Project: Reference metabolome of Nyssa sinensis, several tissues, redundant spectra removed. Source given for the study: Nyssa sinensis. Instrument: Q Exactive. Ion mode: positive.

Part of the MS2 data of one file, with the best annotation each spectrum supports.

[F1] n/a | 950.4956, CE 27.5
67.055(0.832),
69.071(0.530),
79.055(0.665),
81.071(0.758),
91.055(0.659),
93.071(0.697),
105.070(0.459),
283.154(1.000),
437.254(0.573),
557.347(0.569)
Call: Assigned ions: 283.154 C15H23O5+, 81.071 C6H9+, 67.055 C5H7+. Ion C45H76NO20+, likely [M+NH4]+ of C45H72O20; structure open. Confidence 0.93.

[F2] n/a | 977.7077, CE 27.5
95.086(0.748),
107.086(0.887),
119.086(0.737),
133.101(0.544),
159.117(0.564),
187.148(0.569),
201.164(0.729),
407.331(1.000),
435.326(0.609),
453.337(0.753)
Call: Peaks explained: 407.331 C29H43O+, 107.086 C8H11+. The ion is C60H97O10+. Confidence 0.99.
Candidates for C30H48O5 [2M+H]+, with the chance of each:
- euscaphic acid, CC1CCC2(C(=O)O)CCC3(C)C(=CCC4C5(C)CC(O)C(O)C(C)(C)C5CCC43C)C2C1(C)O 28%
- arjunic acid, CC1(C)CCC2(C(=O)O)CCC3(C)C(=CCC4C5(C)CC(O)C(O)C(C)(C)C5CCC43C)C2C1O 7%
- bayogenin, CC1(C)CCC2(C(=O)O)CCC3(C)C(=CCC4C5(C)CC(O)C(O)C(C)(CO)C5CCC43C)C2C1 5%
- C=C(C)C1CCC2(C(=O)O)CCC3(C)C(CCC4C5(C)CC(O)C(O)C(C)(C)C5C(O)CC43C)C12 3%
- not listed 57%

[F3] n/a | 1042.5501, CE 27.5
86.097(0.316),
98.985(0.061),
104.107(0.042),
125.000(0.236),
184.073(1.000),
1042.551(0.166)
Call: No confident match or formula.

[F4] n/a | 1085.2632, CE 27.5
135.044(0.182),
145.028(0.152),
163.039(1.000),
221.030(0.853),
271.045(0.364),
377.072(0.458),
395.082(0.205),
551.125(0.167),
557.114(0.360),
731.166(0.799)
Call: Not annotated.

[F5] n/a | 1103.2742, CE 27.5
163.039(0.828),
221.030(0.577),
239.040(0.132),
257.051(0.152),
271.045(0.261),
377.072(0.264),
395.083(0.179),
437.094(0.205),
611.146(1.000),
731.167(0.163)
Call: Not annotated.
